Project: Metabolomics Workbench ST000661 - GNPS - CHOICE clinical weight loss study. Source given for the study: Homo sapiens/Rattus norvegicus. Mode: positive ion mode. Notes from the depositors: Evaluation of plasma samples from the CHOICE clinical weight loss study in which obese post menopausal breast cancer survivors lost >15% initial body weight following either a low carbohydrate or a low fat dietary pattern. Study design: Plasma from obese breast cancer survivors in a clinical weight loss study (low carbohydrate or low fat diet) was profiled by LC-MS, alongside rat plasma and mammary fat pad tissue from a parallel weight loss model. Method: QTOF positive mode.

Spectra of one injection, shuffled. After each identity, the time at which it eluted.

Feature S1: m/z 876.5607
strong (>30%): 577.5202 [C37H69O4+] 599.5027 [C39H67O4+]
medium (5-30%): 575.5119 579.5273 603.5469 [C36H76O4P+] 723.5413 [C42H75O9+ (C3H8NO4P lost)] 816.5472 858.6124 859.5215
weak (<5%): 313.2850 576.5140 599.4670 815.4501 859.5491
Which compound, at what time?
Lipid: PI 36:4 (C45H79O13P, [M+NH4]+). Sum composition; the individual chains are not resolved. Elutes at 5.3 min.

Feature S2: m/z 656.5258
strong (>30%): 335.2599 [C21H35O3+] 621.4904 [C41H65O4+ (H2O + NH3 lost)] 656.5302 [C41H70NO5+ (precursor)]
medium (5-30%): 189.1676 215.1860 243.2115 [C18H27+] 269.2327 287.2379 [C20H31O+] 309.0527 335.2810 [C18H39O5+] 361.2726 [C23H37O3+] 591.3746 621.4218 639.5012 [C41H67O5+ (NH3 lost)]
weak (<5%): 81.0722 121.1015 309.0706 337.2682
Identity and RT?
Fragments are those of a diacylglycerol. Mass fits DG 18:3_20:4, C41H66O5, as [M+NH4]+. Elutes at 6.9 min.

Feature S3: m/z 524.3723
strong (>30%): 184.0739 [C5H15NO4P+] 524.3717 [C26H55NO7P+ (precursor)]
medium (5-30%): 125.0003 [C2H6O4P+] 506.3614 [C26H53NO6P+ (H2O lost)]
weak (<5%): 86.0983 522.7156
Identity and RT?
Ion formula C26H55NO7P+; adduct and structure open. Likely class: Glycerophospholipids. Elutes at 2.2 min.

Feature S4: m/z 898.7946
strong (>30%): 601.5191 [C39H69O4+] 898.7859 [C57H104NO6+ (precursor)]
medium (5-30%): 599.5049 [C39H67O4+] 881.7614 [C57H101O6+ (NH3 lost)]
weak (<5%): 263.2361 600.5076 603.5349 816.5890 863.7538
Which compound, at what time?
C57H104NO6+; most likely C57H100O6 as [M+NH4]+. No structure assigned. Likely class: Glycerolipids. Elutes at 6.6 min.

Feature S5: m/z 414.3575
strong (>30%): 315.3023 333.3183 [C23H41O+ (CH7NO3 lost)] 335.3352 351.3278 [C23H43O2+ (CH5NO2 lost)] 361.3127 [C24H41O2+ (2 H2O + NH3 lost)] 379.3215 [C24H43O3+ (H2O + NH3 lost)] 397.3346 [C24H45O4+ (NH3 lost)] 414.3577 [C24H48NO4+ (precursor)]
medium (5-30%): 97.1045 121.1026 [C9H13+] 151.0764 [C9H11O2+] 232.9840 233.9851 235.1676 294.0068 317.3240 343.2997 [C24H39O+ (H9NO3 lost)] 354.0261
Annotation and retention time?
C24H48NO4+; most likely C24H44O4 as [M+NH4]+. No structure assigned. Elutes at 3.7 min.

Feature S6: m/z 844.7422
strong (>30%): 547.4728 [C35H63O4+] 844.7422 [C53H98NO6+ (precursor)]
medium (5-30%): 545.4590 [C35H61O4+] 599.5048 [C39H67O4+] 664.6269 [C42H82NO4+ (C11H16O2 lost)] 682.6365 [C42H84NO5+ (C11H14O lost)] 785.5454 786.6058 827.7237
weak (<5%): 184.0725 [C9H12O4+•] 337.2697 571.4758 [C37H63O4+] 573.4864 [C37H65O4+] 601.5262 659.5941 661.5540 826.6874 842.0813
What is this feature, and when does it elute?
Ion formula C53H98NO6+; adduct and structure open. Likely class: Glycerolipids. Elutes at 7.6 min.

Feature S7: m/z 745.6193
strong (>30%): 184.0746 [C5H15NO4P+] 745.6248 [C42H86N2O6P+ (precursor)]
medium (5-30%): 604.5395
weak (<5%): 124.9999 [C2H6O4P+] 727.6097 [C42H84N2O5P+ (H2O lost)]
Annotation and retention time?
C42H86N2O6P+; most likely C42H85N2O6P as [M+H]+. No structure assigned. Elutes at 6.8 min.

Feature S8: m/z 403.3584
strong (>30%): 385.3496 [C27H45O+ (H2O lost)] 403.3585 [C27H47O2+ (precursor)]
medium (5-30%): 135.0825 137.0599 [C8H9O2+] 149.0956 [C10H13O+] 189.1269 [C13H17O+] 195.0366 209.0785 362.3447
weak (<5%): 116.9704 161.0968 [C11H13O+] 163.1143 231.1829 259.2033 277.2162 [C18H29O2+ (C9H18 lost)] 291.2311 [C19H31O2+ (C8H16 lost)] 320.1661 347.2982 [C23H39O2+ (C4H8 lost)]
What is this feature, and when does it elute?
Ion formula C27H47O2+; adduct and structure open. Elutes at 4.9 min.
Structure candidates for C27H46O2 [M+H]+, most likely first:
delta-Tocopherol, Cc1cc(O)cc2c1OC(C)(CCCC(C)CCCC(C)CCCC(C)C)CC2 0.24
5Alpha-Cholestan-3Beta-Ol-6-One, CC(C)CCCC(C)C1CCC2C3CC(=O)C4CC(O)CCC4(C)C3CCC12C 0.09
4-icosylbenzoic acid, CCCCCCCCCCCCCCCCCCCCc1ccc(C(=O)O)cc1 0.04
CC1=CC(=O)C=C(CCC(C)CCCC(C)CCCC(C)CCCC(C)C)C1=O (in silico) 0.03
something else 0.60

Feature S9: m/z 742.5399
strong (>30%): 184.0732 [C5H15NO4P+] 601.5201 [C39H69O4+ (C2H8NO4P lost)]
Identity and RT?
Ion formula C41H77NO8P+; adduct and structure open. Likely class: Glycerophospholipids. Elutes at 6.5 min.

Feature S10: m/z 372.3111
strong (>30%): 245.2269 [C18H29+ (C3H13NO4 lost)] 263.2375 [C18H31O+ (C3H11NO3 lost)] 337.2742 [C21H37O3+ (H2O + NH3 lost)] 355.2873 [C21H39O4+ (NH3 lost)]
medium (5-30%): 67.0573 81.0721 95.0880 109.1023 [C8H13+] 119.0858 [C9H11+] 121.1031 123.1185 133.1019 [C10H13+] 135.1185 147.1149 161.1335 [C12H17+] 165.1649 [C12H21+] 281.2469 [C18H33O2+ (C3H9NO2 lost)] 372.3081 [C21H42NO4+ (precursor)]
Which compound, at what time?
Ion formula C21H42NO4+; adduct and structure open. Likely class: Fatty Acyls. Elutes at 2.4 min.

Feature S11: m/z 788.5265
strong (>30%): 184.0737 [C5H15NO4P+] 603.5331 [C39H71O4+ (C6H4NO4P lost)] 647.5056 [C43H67O4+ (C2H8NO4P lost)]
medium (5-30%): 361.2784 [C26H35N+•] 599.5057 [C39H67O4+ (C6H8NO4P lost)] 729.4905 [C43H70O7P+ (C2H5NO lost)] 730.5934 756.5610
weak (<5%): 269.2260 491.4166 605.5007 605.5295 647.5726 710.4628 745.4765
Which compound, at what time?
Ion formula C45H75NO8P+; adduct and structure open. Likely class: Glycerophospholipids. Elutes at 6.0 min.

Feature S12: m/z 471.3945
strong (>30%): 453.3838 [C30H49N2O+ (H2O lost)] 471.3953 [C30H51N2O2+ (precursor)]
medium (5-30%): 187.0862 [C11H11N2O+]
weak (<5%): 159.0912 271.2477
Which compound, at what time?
Best ion formula, uncertain: C30H51N2O2+. Elutes at 4.7 min.

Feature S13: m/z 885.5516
strong (>30%): 625.5223 885.5449 [C47H82O13P+ (precursor)]
medium (5-30%): 339.2905 [C21H39O3+]
weak (<5%): 184.0719 269.2291 581.3130 800.5247 807.5817 809.5953 825.5837
Identity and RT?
C47H82O13P+; most likely C47H81O13P as [M+H]+. No structure assigned. Likely class: Glycerophospholipids. Elutes at 5.4 min.

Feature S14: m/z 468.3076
strong (>30%): 327.2902 [C20H39O3+ (C2H8NO4P lost)] 468.3115 [C22H47NO7P+ (precursor)]
medium (5-30%): 296.3016 407.2581 [C20H40O6P+ (C2H7NO lost)] 427.0092 450.2985 [C22H45NO6P+ (H2O lost)]
weak (<5%): 59.0646 62.0660 155.0138 195.0381 198.0505 216.0607 232.9839 274.1152 327.3200 410.1129 433.2860 451.3748
Annotation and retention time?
[M+H]+ of LPE 17:0, C22H46NO7P (rule-based lipid annotation). Elutes at 2.2 min.

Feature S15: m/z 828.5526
strong (>30%): 810.5932 828.5576 [C48H79NO8P+ (precursor)]
medium (5-30%): 184.0732 [C5H15NO4P+]
weak (<5%): 185.0784 444.2171 634.1833 809.5918
Annotation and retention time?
Level 3: PC 40:9 | C48H78NO8P | [M+H]+. Elutes at 5.3 min.

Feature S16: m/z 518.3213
strong (>30%): 459.2505 [C21H41NaO7P+ (C3H9N lost)] 518.3242 [C24H50NNaO7P+ (precursor)]
medium (5-30%): 146.9818 [C2H5NaO4P+] 313.2758 [C19H37O3+]
weak (<5%): 86.0990 104.1081 415.2278 457.7986 516.6838
Which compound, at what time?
Ion formula C24H50NNaO7P+; adduct and structure open. Likely class: Glycerophospholipids. Elutes at 1.6 min.

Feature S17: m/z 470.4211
strong (>30%): 270.2440 [C16H32NO2+] 470.4228 [C28H56NO4+ (precursor)]
medium (5-30%): 227.1995 288.2582
weak (<5%): 184.0734
Annotation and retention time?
C28H56NO4+; most likely C28H55NO4 as [M+H]+. No structure assigned. Likely class: Fatty Acyls. Elutes at 4.7 min.
Structure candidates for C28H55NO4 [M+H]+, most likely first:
2-[dodecanoyl(2-hydroxyethyl)amino]ethyl dodecanoate, CCCCCCCCCCCC(=O)OCCN(CCO)C(=O)CCCCCCCCCCC 0.43
2-(2-dodecanoyloxyethylamino)ethyl dodecanoate, CCCCCCCCCCCC(=O)OCCNCCOC(=O)CCCCCCCCCCC 0.08
something else 0.49

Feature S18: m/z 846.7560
strong (>30%): 846.7564 [C53H100NO6+ (precursor)]
medium (5-30%): 184.0716 547.4723 [C35H63O4+] 549.4883 [C35H65O4+] 557.1676 573.4836 575.4989 575.5294 601.5211 [C39H69O4+] 616.1802 828.5668 829.7249 [C53H97O6+ (NH3 lost)]
weak (<5%): 547.4971 [C32H67O6+] 548.4819 550.2664 600.5018 661.6106 [C43H81O4+ (C10H19NO2 lost)] 661.6523 [C44H85O3+ (C9H15NO3 lost)]
Annotation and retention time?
Formula only (level 4): ion C53H100NO6+; adduct uncertain. Elutes at 2.7 min.

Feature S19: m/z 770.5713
strong (>30%): 579.5385 [C37H71O4+ (C6H10NO4P lost)] 629.5533 [C41H73O4+ (C2H8NO4P lost)]
medium (5-30%): 184.0742 [C5H15NO4P+] 296.2968 [C19H38NO+]
weak (<5%): 253.2566 327.2881 332.3037 341.3036
Identity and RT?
Ion formula C43H81NO8P+; adduct and structure open. Likely class: Glycerophospholipids. Elutes at 7.2 min.

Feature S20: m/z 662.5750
strong (>30%): 313.2768 389.3033 627.5405 [C41H71O4+ (H2O + NH3 lost)] 645.5498 [C41H73O5+ (NH3 lost)] 662.5743 [C41H76NO5+ (precursor)]
medium (5-30%): 297.2616 315.2690 [C22H35O+] 339.2896 [C21H39O3+] 363.2884 [C23H39O3+]
weak (<5%): 147.1191 203.1778 257.2466 [C16H33O2+] 271.2446 [C20H31+] 289.2536 [C20H33O+] 313.3038 337.2753 [C21H37O3+] 341.3102 365.3099
Which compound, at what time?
Ion formula C41H76NO5+; adduct and structure open. Likely class: Glycerolipids. Elutes at 7.9 min.

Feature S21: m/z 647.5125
strong (>30%): 184.0730 [C5H15NO4P+] 647.5145 [C35H72N2O6P+ (precursor)]
medium (5-30%): 453.3376 [C23H50O6P+ (C12H22N2 lost)]
weak (<5%): 125.0023 195.0337 217.0202 527.3403 587.2290 587.3675 629.4905 630.4678 645.4208
Identity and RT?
[M+H]+ of SM 30:1;O2, C35H71N2O6P (rule-based lipid annotation). Elutes at 4.4 min.

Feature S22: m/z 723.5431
strong (>30%): 723.5433 [C39H77N2NaO6P+ (precursor)]
medium (5-30%): 540.4774 664.4693 [C36H68NNaO6P+ (C3H9N lost)]
weak (<5%): 146.9819 721.2476
Identity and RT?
C39H77N2NaO6P+; most likely C39H77N2O6P as [M+Na]+. No structure assigned. Likely class: Sphingolipids. Elutes at 5.3 min.

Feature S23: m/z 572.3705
strong (>30%): 572.3715 [C30H55NO7P+ (precursor)]
medium (5-30%): 184.0735 [C5H15NO4P+] 554.3601 [C30H53NO6P+ (H2O lost)]
weak (<5%): 86.0982 104.1083 [C5H14NO+] 125.0005 [C2H6O4P+] 258.1101 389.3070 495.2887 570.5663
Identity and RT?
Level 3: LPC 22:4 | C30H54NO7P | [M+H]+. Elutes at 1.9 min.

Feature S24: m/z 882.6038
strong (>30%): 184.0745 [C5H15NO4P+] 782.5721 882.6022 [C52H85NO8P+ (precursor)]
medium (5-30%): 125.0015 184.8569 478.3340 496.3375
weak (<5%): 166.0626 [C5H13NO3P+] 184.9666 185.0736 313.2690 496.3622 526.3306 599.4838 599.5011
Which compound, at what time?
phosphatidylcholine; PC 44:10; C52H84NO8P; [M+H]+. Elutes at 6.2 min.

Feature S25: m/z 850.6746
strong (>30%): 850.6737 [C50H93NO7P+ (precursor)]
medium (5-30%): 184.0736 [C5H15NO4P+] 551.5035 [C35H67O4+] 577.5211 [C37H69O4+]
weak (<5%): 549.4911 550.4855 550.5047 552.5034 [C34H66NO4+] 553.5104 575.5096 576.5068 605.5506 [C39H73O4+] 791.6260 792.6251 [C47H87NO6P+ (C3H6O lost)] 847.9437 847.9881 848.0679
Annotation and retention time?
Level 3: PC O-42:5 | C50H92NO7P | [M+H]+. Elutes at 7.8 min.

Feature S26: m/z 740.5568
strong (>30%): 599.5046 [C39H67O4+ (C3H12NO3P lost)]
medium (5-30%): 184.0732 [C5H15NO4P+]
Which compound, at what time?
Ion formula C42H79NO7P+; adduct and structure open. Elutes at 6.0 min.

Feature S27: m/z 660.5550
strong (>30%): 337.2742 [C21H37O3+] 625.5245 [C41H69O4+ (H2O + NH3 lost)] 643.5325 [C41H71O5+ (NH3 lost)] 660.5599 [C41H74NO5+ (precursor)]
medium (5-30%): 289.2610 311.2589 [C19H35O3+] 363.2932 389.3053 [C25H41O3+] 642.5503 [C41H72NO4+ (H2O lost)]
weak (<5%): 149.1307 189.1647 [C14H21+] 205.1938 287.2360 [C20H31O+] 339.2879 339.3070 361.2960 [C20H41O5+] 600.4480 600.4964
Identity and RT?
Ion formula C41H74NO5+; adduct and structure open. Likely class: Glycerolipids. Elutes at 7.5 min.

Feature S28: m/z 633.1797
strong (>30%): 498.1518 633.1827 [C33H23F2N8O4+ (precursor)]
medium (5-30%): 555.1449 555.1678 560.1442 571.1841 615.1697 [C33H21F2N8O3+ (H2O lost)] 616.1844 [C33H22F2N8O3+•]
weak (<5%): 511.1583 556.1470 556.1625 559.1355 605.1801 615.1450 618.1563
Identity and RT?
Formula C33H22F2N8O4 ([M+H]+), rings plus double bonds: 26. No structure assigned. Elutes at 4.7 min.
